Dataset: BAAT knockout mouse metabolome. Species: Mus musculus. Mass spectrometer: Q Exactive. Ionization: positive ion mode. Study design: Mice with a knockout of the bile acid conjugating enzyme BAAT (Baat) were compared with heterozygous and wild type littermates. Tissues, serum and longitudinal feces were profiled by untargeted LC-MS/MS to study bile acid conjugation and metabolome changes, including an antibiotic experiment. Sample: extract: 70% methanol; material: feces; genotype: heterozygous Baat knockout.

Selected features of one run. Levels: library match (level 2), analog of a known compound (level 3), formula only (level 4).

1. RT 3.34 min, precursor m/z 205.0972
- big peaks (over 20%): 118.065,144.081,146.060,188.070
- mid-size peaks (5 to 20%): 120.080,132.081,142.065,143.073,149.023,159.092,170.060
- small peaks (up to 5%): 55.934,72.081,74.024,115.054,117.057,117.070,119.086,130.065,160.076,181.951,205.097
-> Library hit: Tryptophan; C11H12N2O2; [M+H]+; NC(Cc1c[nH]c2ccccc12)C(=O)O.
Assigned peaks: 74.024: C2H4NO2+; 115.054: C9H7+; 117.070: C9H9+; 118.065: C8H8N+; 130.065: C9H8N+ indolylmethyl (quinolinium); 132.081: C9H10N+; 142.065: C10H8N+; 144.081: C10H10N+; 146.060: C9H8NO+; 159.092: C10H11N2+ tryptophan immonium; 160.076: C10H10NO+; 170.060: C11H8NO+; 188.070: C11H10NO2+; 205.097: C11H13N2O2+ precursor

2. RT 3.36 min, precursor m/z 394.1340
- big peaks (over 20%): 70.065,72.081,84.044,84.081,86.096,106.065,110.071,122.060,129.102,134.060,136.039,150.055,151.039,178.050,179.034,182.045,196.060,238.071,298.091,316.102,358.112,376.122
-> Ion formula C15H24NO11+; adduct and structure open.
Assigned peaks: 70.065: C4H8N+; 72.081: C4H10N+; 84.044: C4H6NO+; 84.081: C5H10N+; 86.096: C5H12N+; 106.065: C7H8N+; 122.060: C7H8NO+; 134.060: C8H8NO+; 136.039: C7H6NO2+; 150.055: C8H8NO2+; 151.039: C8H7O3+; 178.050: C9H8NO3+; 179.034: C9H7O4+; 182.045: C8H8NO4+; 196.060: C9H10NO4+; 298.091: C13H16NO7+; 316.102: C13H18NO8+; 358.112: C15H20NO9+; 376.122: C15H22NO10+

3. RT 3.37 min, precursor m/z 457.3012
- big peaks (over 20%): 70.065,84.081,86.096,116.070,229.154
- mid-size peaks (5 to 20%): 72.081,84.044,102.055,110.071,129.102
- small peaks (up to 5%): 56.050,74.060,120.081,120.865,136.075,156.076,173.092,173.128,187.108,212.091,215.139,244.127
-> Ion formula C22H41N4O6+; adduct and structure open. Likely class: Carboxylic acids and derivatives.
Assigned peaks: 70.065: C4H8N+; 72.081: C4H10N+; 84.044: C4H6NO+; 84.081: C5H10N+; 86.096: C5H12N+; 102.055: C4H8NO2+; 110.071: C5H8N3+; 116.070: C5H10NO2+; 120.081: C8H10N+; 129.102: C6H13N2O+; 229.154: C11H21N2O3+

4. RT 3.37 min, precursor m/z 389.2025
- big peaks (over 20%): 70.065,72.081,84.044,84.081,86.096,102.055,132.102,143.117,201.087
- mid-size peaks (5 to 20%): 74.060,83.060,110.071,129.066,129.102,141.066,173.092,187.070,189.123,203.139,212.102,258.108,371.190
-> Likely formula C16H28N4O7 ([M+H]+, ion C16H29N4O7+).
Chance of each structure for C16H28N4O7 [M+H]+: Gln-Glu-Ile, CCC(C)C(NC(=O)C(CCC(=O)O)NC(=O)C(N)CCC(N)=O)C(=O)O (6%); Glu-Gln-Ile, CCC(C)C(NC(=O)C(CCC(N)=O)NC(=O)C(N)CCC(=O)O)C(=O)O (4%); not listed (90%)
Assigned peaks: 70.065: C4H8N+; 72.081: C4H10N+; 74.060: C3H8NO+; 83.060: C4H7N2+; 84.044: C4H6NO+; 84.081: C5H10N+; 86.096: C5H12N+; 102.055: C4H8NO2+; 110.071: C5H8N3+; 129.066: C5H9N2O2+; 129.102: C6H13N2O+; 132.102: C6H14NO2+; 141.066: C6H9N2O2+; 143.117: C7H15N2O+; 173.092: C7H13N2O3+; 189.123: C8H17N2O3+; 201.087: C8H13N2O4+; 203.139: C9H19N2O3+; 258.108: C10H16N3O5+

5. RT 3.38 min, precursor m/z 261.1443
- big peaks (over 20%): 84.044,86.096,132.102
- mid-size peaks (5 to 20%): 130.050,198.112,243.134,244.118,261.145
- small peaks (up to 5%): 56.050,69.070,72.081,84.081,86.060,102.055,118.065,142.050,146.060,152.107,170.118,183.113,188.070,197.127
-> Neutral formula C11H20N2O5 ([M+H]+); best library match gamma-Glutamylleucine, SMILES CC(C)CC(NC(=O)CCC(N)C(=O)O)C(=O)O. Stereochemistry is not determined.
Assigned peaks: 56.050: C3H6N+; 84.044: C4H6NO+; 86.060: C4H8NO+; 86.096: C5H12N+; 102.055: C4H8NO2+; 130.050: C5H8NO3+; 132.102: C6H14NO2+; 142.050: C6H8NO3+; 152.107: C9H14NO+; 170.118: C9H16NO2+; 198.112: C10H16NO3+; 243.134: C11H19N2O4+; 244.118: C11H18NO5+; 261.145: C11H21N2O5+ precursor

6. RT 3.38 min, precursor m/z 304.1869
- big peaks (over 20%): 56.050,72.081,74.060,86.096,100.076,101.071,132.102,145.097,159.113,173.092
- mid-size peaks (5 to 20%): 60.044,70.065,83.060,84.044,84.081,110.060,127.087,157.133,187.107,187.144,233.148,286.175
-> Likely formula C13H25N3O5 ([M+H]+, ion C13H26N3O5+).
Chance of each structure for C13H25N3O5 [M+H]+: Thr-Ala-Ile, CCC(C)C(NC(=O)C(C)NC(=O)C(N)C(C)O)C(=O)O (26%); Thr-Ala-Leu, CC(C)CC(NC(=O)C(C)NC(=O)C(N)C(C)O)C(=O)O (9%); not listed (65%)
Assigned peaks: 56.050: C3H6N+; 60.044: C2H6NO+; 70.065: C4H8N+; 72.081: C4H10N+; 74.060: C3H8NO+; 83.060: C4H7N2+; 84.044: C4H6NO+; 84.081: C5H10N+; 86.096: C5H12N+; 100.076: C5H10NO+; 101.071: C4H9N2O+; 110.060: C6H8NO+; 127.087: C6H11N2O+; 132.102: C6H14NO2+; 145.097: C6H13N2O2+; 157.133: C8H17N2O+; 159.113: C7H15N2O2+; 173.092: C7H13N2O3+; 187.107: C8H15N2O3+; 187.144: C9H19N2O2+; 233.148: C10H21N2O4+; 286.175: C13H24N3O4+

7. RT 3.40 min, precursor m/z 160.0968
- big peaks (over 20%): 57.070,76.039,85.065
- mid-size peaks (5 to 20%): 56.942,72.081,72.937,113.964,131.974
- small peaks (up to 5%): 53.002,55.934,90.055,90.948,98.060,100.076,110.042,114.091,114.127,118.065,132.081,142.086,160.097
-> Likely formula C7H13NO3 ([M+H]+, ion C7H14NO3+). Likely class: Carboxylic acids and derivatives.
Chance of each structure for C7H13NO3 [M+H]+: Gly-C5:0, CCCCC(=O)NCC(=O)O (30%); Isovalerylglycine, CC(C)CC(=O)NCC(=O)O (15%); 2-methylbutyrylglycine, CCC(C)C(=O)NCC(=O)O (5%); not listed (50%)
Assigned peaks: 57.070: C4H9+; 72.081: C4H10N+; 76.039: C2H6NO2+; 85.065: C5H9O+; 160.097: C7H14NO3+ precursor

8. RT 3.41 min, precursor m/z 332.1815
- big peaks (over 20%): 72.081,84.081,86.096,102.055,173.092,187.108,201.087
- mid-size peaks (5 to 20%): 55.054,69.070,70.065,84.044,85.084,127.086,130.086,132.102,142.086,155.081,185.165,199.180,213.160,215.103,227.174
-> Likely formula C14H25N3O6 ([M+H]+, ion C14H26N3O6+).
Assigned peaks: 55.054: C4H7+; 69.070: C5H9+; 70.065: C4H8N+; 72.081: C4H10N+; 84.044: C4H6NO+; 84.081: C5H10N+; 86.096: C5H12N+; 102.055: C4H8NO2+; 127.086: C6H11N2O+; 130.086: C6H12NO2+; 132.102: C6H14NO2+; 142.086: C7H12NO2+; 155.081: C7H11N2O2+; 173.092: C7H13N2O3+; 185.165: C10H21N2O+; 187.108: C8H15N2O3+; 199.180: C11H23N2O+; 201.087: C8H13N2O4+; 213.160: C11H21N2O2+; 215.103: C9H15N2O4+; 227.174: C12H23N2O2+

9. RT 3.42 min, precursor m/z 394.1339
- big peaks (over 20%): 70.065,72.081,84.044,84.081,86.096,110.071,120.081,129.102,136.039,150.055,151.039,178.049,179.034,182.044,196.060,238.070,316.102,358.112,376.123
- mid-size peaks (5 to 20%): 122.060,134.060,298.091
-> Likely formula C15H23NO11 ([M+H]+, ion C15H24NO11+).
Chance of each structure for C15H23NO11 [M+H]+: CC(=O)NC1C(O)CC(O)(C(=O)O)OC1C(OC(C)=O)C(O)COC(C)=O (22%); CC(=O)NC1C(O)CC(O)(C(=O)O)OC1C(O)C(COC(C)=O)OC(C)=O (12%); CC(=O)NC(C(O)CC(=O)C(=O)O)C(O)C(OC(C)=O)C(O)COC(C)=O (6%); not listed (60%)
Assigned peaks: 70.065: C4H8N+; 72.081: C4H10N+; 84.044: C4H6NO+; 84.081: C5H10N+; 86.096: C5H12N+; 120.081: C8H10N+; 122.060: C7H8NO+; 134.060: C8H8NO+; 136.039: C7H6NO2+; 150.055: C8H8NO2+; 151.039: C8H7O3+; 178.049: C9H8NO3+; 179.034: C9H7O4+; 182.044: C8H8NO4+; 196.060: C9H10NO4+; 298.091: C13H16NO7+; 316.102: C13H18NO8+; 358.112: C15H20NO9+; 376.123: C15H22NO10+

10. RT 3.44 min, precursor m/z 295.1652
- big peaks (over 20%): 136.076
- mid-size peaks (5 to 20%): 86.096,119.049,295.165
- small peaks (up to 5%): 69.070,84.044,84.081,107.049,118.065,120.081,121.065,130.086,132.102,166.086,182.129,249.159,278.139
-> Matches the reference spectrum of H-Tyr-Leu-OH. Formula C15H22N2O4, ion [M+H]+, structure CC(C)CC(NC(=O)C(N)Cc1ccc(O)cc1)C(=O)O. Could also be H-Tyr-Ile-OH (CCC(C)C(NC(=O)C(N)Cc1ccc(O)cc1)C(=O)O).
Assigned peaks: 84.044: C4H6NO+; 84.081: C5H10N+; 86.096: C5H12N+; 119.049: C8H7O+; 120.081: C8H10N+; 121.065: C8H9O+; 130.086: C6H12NO2+; 132.102: C6H14NO2+; 136.076: C8H10NO+; 166.086: C9H12NO2+; 249.159: C14H21N2O2+; 278.139: C15H20NO4+; 295.165: C15H23N2O4+ precursor

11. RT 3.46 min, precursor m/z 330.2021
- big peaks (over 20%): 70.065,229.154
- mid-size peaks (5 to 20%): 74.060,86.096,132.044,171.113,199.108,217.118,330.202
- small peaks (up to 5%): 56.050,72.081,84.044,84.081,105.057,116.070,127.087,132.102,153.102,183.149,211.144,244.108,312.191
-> Likely formula C15H27N3O5 ([M+H]+, ion C15H28N3O5+).
Chance of each structure for C15H27N3O5 [M+H]+: Thr-Pro-Ile, CCC(C)C(NC(=O)C1CCCN1C(=O)C(N)C(C)O)C(=O)O (50%); Thr-Pro-Leu, CC(C)CC(NC(=O)C1CCCN1C(=O)C(N)C(C)O)C(=O)O (9%); not listed (41%)
Assigned peaks: 70.065: C4H8N+; 74.060: C3H8NO+; 86.096: C5H12N+; 132.044: C8H6NO+; 171.113: C8H15N2O2+; 199.108: C9H15N2O3+; 217.118: C9H17N2O4+; 229.154: C11H21N2O3+; 330.202: C15H28N3O5+ precursor

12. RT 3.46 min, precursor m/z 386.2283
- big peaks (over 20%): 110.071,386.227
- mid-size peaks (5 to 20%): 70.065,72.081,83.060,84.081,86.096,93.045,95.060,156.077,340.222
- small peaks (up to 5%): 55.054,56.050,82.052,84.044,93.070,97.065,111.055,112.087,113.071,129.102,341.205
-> Tentative composition C18H32N3O6+.
Assigned peaks: 70.065: C4H8N+; 72.081: C4H10N+; 83.060: C4H7N2+; 84.081: C5H10N+; 86.096: C5H12N+; 93.045: C5H5N2+; 95.060: C5H7N2+; 110.071: C5H8N3+; 112.087: C5H10N3+; 129.102: C6H13N2O+; 156.077: C6H10N3O2+; 340.222: C17H30N3O4+; 386.227: C18H32N3O6+ precursor

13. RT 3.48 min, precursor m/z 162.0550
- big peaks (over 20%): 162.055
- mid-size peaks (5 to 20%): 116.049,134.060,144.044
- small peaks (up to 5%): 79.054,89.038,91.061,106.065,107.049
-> Likely formula C9H7NO2 ([M+H]+, ion C9H8NO2+). Likely class: Quinolines and derivatives.
Chance of each structure for C9H7NO2 [M+H]+: Quinoline-4,8-diol, Oc1ccnc2c(O)cccc12 (6%); quinoline-2,6-diol, Oc1ccc2nc(O)ccc2c1 (5%); 1,5-isoquinolinediol, O=c1[nH]ccc2c(O)cccc12 (4%); 4,6-Dihydroxyquinoline, O=c1cc[nH]c2ccc(O)cc12 (4%); not listed (81%)
Assigned peaks: 79.054: C6H7+; 89.038: C7H5+; 106.065: C7H8N+; 107.049: C7H7O+; 116.049: C8H6N+; 134.060: C8H8NO+; 144.044: C9H6NO+; 162.055: C9H8NO2+ precursor

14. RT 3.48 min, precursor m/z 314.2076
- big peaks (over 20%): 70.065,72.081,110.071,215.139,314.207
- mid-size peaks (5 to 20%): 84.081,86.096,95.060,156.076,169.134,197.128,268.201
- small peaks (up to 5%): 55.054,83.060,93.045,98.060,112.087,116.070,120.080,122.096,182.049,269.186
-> Likely formula C15H27N3O4 ([M+H]+, ion C15H28N3O4+).
Chance of each structure for C15H27N3O4 [M+H]+: Val-Pro-Val, CC(C)C(N)C(=O)N1CCCC1C(=O)NC(C(=O)O)C(C)C (22%); Pro-Val-Val, CC(C)C(NC(=O)C(NC(=O)C1CCCN1)C(C)C)C(=O)O (8%); Val-Val-Pro, CC(C)C(N)C(=O)NC(C(=O)N1CCCC1C(=O)O)C(C)C (6%); not listed (64%)
Assigned peaks: 70.065: C4H8N+; 72.081: C4H10N+; 84.081: C5H10N+; 86.096: C5H12N+; 95.060: C5H7N2+; 110.071: C5H8N3+; 156.076: C6H10N3O2+; 169.134: C9H17N2O+; 197.128: C10H17N2O2+; 215.139: C10H19N2O3+; 268.201: C14H26N3O2+; 269.186: C14H25N2O3+; 314.207: C15H28N3O4+ precursor

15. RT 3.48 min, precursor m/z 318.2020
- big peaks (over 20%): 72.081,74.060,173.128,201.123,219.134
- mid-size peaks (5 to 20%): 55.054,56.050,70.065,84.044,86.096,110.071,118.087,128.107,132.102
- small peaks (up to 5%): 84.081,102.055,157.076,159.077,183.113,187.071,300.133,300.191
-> Likely formula C14H27N3O5 ([M+H]+, ion C14H28N3O5+).
Chance of each structure for C14H27N3O5 [M+H]+: Val-Thr-Val, CC(C)C(N)C(=O)NC(C(=O)NC(C(=O)O)C(C)C)C(C)O (26%); not listed (74%)
Assigned peaks: 55.054: C4H7+; 56.050: C3H6N+; 70.065: C4H8N+; 72.081: C4H10N+; 74.060: C3H8NO+; 84.044: C4H6NO+; 84.081: C5H10N+; 86.096: C5H12N+; 110.071: C5H8N3+; 118.087: C5H12NO2+; 128.107: C7H14NO+; 132.102: C6H14NO2+; 173.128: C8H17N2O2+; 183.113: C9H15N2O2+; 201.123: C9H17N2O3+; 219.134: C9H19N2O4+; 300.191: C14H26N3O4+

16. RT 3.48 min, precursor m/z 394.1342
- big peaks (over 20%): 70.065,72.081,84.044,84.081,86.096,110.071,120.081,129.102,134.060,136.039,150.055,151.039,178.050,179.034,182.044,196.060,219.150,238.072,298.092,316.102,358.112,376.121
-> Likely formula C15H23NO11 ([M+H]+, ion C15H24NO11+).
Chance of each structure for C15H23NO11 [M+H]+: CC(=O)NC1C(O)CC(O)(C(=O)O)OC1C(OC(C)=O)C(O)COC(C)=O (32%); CC(=O)NC1C(O)CC(O)(C(=O)O)OC1C(O)C(COC(C)=O)OC(C)=O (13%); CC(=O)NC(C(O)CC(=O)C(=O)O)C(O)C(OC(C)=O)C(O)COC(C)=O (7%); not listed (48%)
Assigned peaks: 70.065: C4H8N+; 72.081: C4H10N+; 84.044: C4H6NO+; 84.081: C5H10N+; 86.096: C5H12N+; 120.081: C8H10N+; 134.060: C8H8NO+; 136.039: C7H6NO2+; 150.055: C8H8NO2+; 151.039: C8H7O3+; 178.050: C9H8NO3+; 179.034: C9H7O4+; 182.044: C8H8NO4+; 196.060: C9H10NO4+; 298.092: C13H16NO7+; 316.102: C13H18NO8+; 358.112: C15H20NO9+

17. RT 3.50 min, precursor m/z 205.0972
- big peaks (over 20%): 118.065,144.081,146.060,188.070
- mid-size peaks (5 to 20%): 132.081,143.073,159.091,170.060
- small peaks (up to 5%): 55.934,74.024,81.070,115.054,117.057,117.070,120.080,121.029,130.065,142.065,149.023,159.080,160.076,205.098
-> [M+H]+ of Tryptophan (C11H12N2O2); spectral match. NC(Cc1c[nH]c2ccccc12)C(=O)O A positional isomer or stereoisomer could give the same spectrum.
Assigned peaks: 74.024: C2H4NO2+; 115.054: C9H7+; 117.070: C9H9+; 118.065: C8H8N+; 130.065: C9H8N+ indolylmethyl (quinolinium); 132.081: C9H10N+; 142.065: C10H8N+; 144.081: C10H10N+; 146.060: C9H8NO+; 159.091: C10H11N2+ tryptophan immonium; 160.076: C10H10NO+; 170.060: C11H8NO+; 188.070: C11H10NO2+; 205.098: C11H13N2O2+ precursor

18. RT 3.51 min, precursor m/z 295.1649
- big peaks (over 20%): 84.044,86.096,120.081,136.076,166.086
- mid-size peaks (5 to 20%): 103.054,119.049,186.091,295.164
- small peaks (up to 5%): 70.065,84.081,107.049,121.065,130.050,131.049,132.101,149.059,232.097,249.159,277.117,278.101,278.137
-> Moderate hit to H-Tyr-Leu-OH, CC(C)CC(NC(=O)C(N)Cc1ccc(O)cc1)C(=O)O; C15H22N2O4 as [M+H]+. The formula is firmer than the structure.
Assigned peaks: 70.065: C4H8N+; 84.044: C4H6NO+; 84.081: C5H10N+; 86.096: C5H12N+; 119.049: C8H7O+; 120.081: C8H10N+; 121.065: C8H9O+; 132.101: C6H14NO2+; 136.076: C8H10NO+; 166.086: C9H12NO2+; 249.159: C14H21N2O2+; 278.137: C15H20NO4+; 295.164: C15H23N2O4+ precursor

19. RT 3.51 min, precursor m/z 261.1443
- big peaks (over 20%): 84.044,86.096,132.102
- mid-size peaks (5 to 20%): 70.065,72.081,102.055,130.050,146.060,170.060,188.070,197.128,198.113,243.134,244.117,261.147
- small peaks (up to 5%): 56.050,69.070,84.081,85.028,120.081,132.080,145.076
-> Tentative: gamma-Glutamylleucine (C11H20N2O5, [M+H]+), CC(C)CC(NC(=O)CCC(N)C(=O)O)C(=O)O, or a close isomer.
Assigned peaks: 56.050: C3H6N+; 84.044: C4H6NO+; 86.096: C5H12N+; 102.055: C4H8NO2+; 130.050: C5H8NO3+; 132.102: C6H14NO2+; 198.113: C10H16NO3+; 243.134: C11H19N2O4+; 244.117: C11H18NO5+; 261.147: C11H21N2O5+ precursor

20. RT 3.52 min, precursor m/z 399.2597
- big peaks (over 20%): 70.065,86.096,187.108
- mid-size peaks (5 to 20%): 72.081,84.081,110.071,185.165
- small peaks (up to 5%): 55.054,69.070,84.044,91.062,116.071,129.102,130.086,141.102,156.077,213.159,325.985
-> Likely formula C19H34N4O5 ([M+H]+, ion C19H35N4O5+). Likely class: Polypeptides.
Chance of each structure for C19H34N4O5 [M+H]+: CC(C)CC(N)C(=O)NC(C(=O)N1CCCC1C(=O)NC(C)C(=O)O)C(C)C (in silico) (6%); CCC(C)C(N)C(=O)NC(C(=O)N1CCCC1C(=O)NC(C)C(=O)O)C(C)C (in silico) (4%); CCC(C)C(NC(=O)C(N)C(C)C)C(=O)N1CCCC1C(=O)NC(C)C(=O)O (in silico) (4%); not listed (86%)
Assigned peaks: 70.065: C4H8N+; 72.081: C4H10N+; 84.081: C5H10N+; 86.096: C5H12N+; 110.071: C5H8N3+; 185.165: C10H21N2O+; 187.108: C8H15N2O3+

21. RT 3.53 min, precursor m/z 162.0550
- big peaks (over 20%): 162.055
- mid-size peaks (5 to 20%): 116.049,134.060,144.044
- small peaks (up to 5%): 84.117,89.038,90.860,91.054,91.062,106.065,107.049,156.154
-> Likely formula C9H7NO2 ([M+H]+, ion C9H8NO2+).
Chance of each structure for C9H7NO2 [M+H]+: Quinoline-4,8-diol, Oc1ccnc2c(O)cccc12 (6%); quinoline-2,6-diol, Oc1ccc2nc(O)ccc2c1 (5%); 1,5-isoquinolinediol, O=c1[nH]ccc2c(O)cccc12 (4%); 4,6-Dihydroxyquinoline, O=c1cc[nH]c2ccc(O)cc12 (4%); not listed (81%)
Assigned peaks: 89.038: C7H5+; 91.054: C7H7+; 106.065: C7H8N+; 107.049: C7H7O+; 116.049: C8H6N+; 134.060: C8H8NO+; 144.044: C9H6NO+; 162.055: C9H8NO2+ precursor

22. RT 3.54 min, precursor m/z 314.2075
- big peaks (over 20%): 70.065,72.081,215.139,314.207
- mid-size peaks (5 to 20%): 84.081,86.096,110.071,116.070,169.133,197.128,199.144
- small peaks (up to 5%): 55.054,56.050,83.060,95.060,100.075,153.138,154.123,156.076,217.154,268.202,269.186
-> Likely formula C15H27N3O4 ([M+H]+, ion C15H28N3O4+).
Chance of each structure for C15H27N3O4 [M+H]+: Val-Pro-Val, CC(C)C(N)C(=O)N1CCCC1C(=O)NC(C(=O)O)C(C)C (22%); Pro-Val-Val, CC(C)C(NC(=O)C(NC(=O)C1CCCN1)C(C)C)C(=O)O (8%); Val-Val-Pro, CC(C)C(N)C(=O)NC(C(=O)N1CCCC1C(=O)O)C(C)C (6%); not listed (64%)
Assigned peaks: 70.065: C4H8N+; 72.081: C4H10N+; 84.081: C5H10N+; 86.096: C5H12N+; 110.071: C5H8N3+; 116.070: C5H10NO2+; 169.133: C9H17N2O+; 197.128: C10H17N2O2+; 199.144: C10H19N2O2+; 215.139: C10H19N2O3+; 314.207: C15H28N3O4+ precursor

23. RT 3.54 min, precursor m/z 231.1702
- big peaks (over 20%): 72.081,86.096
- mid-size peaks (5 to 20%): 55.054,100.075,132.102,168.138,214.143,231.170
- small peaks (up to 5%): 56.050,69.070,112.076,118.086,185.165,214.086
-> Likely formula C11H22N2O3 ([M+H]+, ion C11H23N2O3+).
Chance of each structure for C11H22N2O3 [M+H]+: Valylleucine, CC(C)CC(NC(=O)C(N)C(C)C)C(=O)O (15%); ValylIsoleucine, CCC(C)C(NC(=O)C(N)C(C)C)C(=O)O (9%); not listed (76%)
Assigned peaks: 55.054: C4H7+; 56.050: C3H6N+; 72.081: C4H10N+; 86.096: C5H12N+; 100.075: C5H10NO+; 132.102: C6H14NO2+; 168.138: C10H18NO+; 214.143: C11H20NO3+; 231.170: C11H23N2O3+ precursor

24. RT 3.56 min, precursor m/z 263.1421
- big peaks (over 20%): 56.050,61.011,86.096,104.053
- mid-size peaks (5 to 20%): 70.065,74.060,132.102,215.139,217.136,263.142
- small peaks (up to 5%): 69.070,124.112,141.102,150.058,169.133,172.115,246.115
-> Likely formula C11H22N2O3S ([M+H]+, ion C11H23N2O3S+). Likely class: Carboxylic acids and derivatives.
Chance of each structure for C11H22N2O3S [M+H]+: methionylisoleucine, CCC(C)C(NC(=O)C(N)CCSC)C(=O)O (42%); Met-Leu, CSCCC(N)C(=O)NC(CC(C)C)C(=O)O (17%); not listed (41%)
Assigned peaks: 56.050: C3H6N+; 61.011: C2H5S+; 70.065: C4H8N+; 74.060: C3H8NO+; 86.096: C5H12N+; 104.053: C4H10NS+; 132.102: C6H14NO2+; 215.139: C10H19N2O3+; 217.136: C10H21N2OS+; 263.142: C11H23N2O3S+ precursor

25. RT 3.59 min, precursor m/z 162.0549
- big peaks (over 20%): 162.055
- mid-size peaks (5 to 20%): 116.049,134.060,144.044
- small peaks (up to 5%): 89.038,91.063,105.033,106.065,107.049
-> Likely formula C9H7NO2 ([M+H]+, ion C9H8NO2+).
Chance of each structure for C9H7NO2 [M+H]+: Quinoline-4,8-diol, Oc1ccnc2c(O)cccc12 (6%); quinoline-2,6-diol, Oc1ccc2nc(O)ccc2c1 (5%); 1,5-isoquinolinediol, O=c1[nH]ccc2c(O)cccc12 (4%); 4,6-Dihydroxyquinoline, O=c1cc[nH]c2ccc(O)cc12 (4%); not listed (81%)
Assigned peaks: 89.038: C7H5+; 105.033: C7H5O+; 106.065: C7H8N+; 107.049: C7H7O+; 116.049: C8H6N+; 134.060: C8H8NO+; 144.044: C9H6NO+; 162.055: C9H8NO2+ precursor
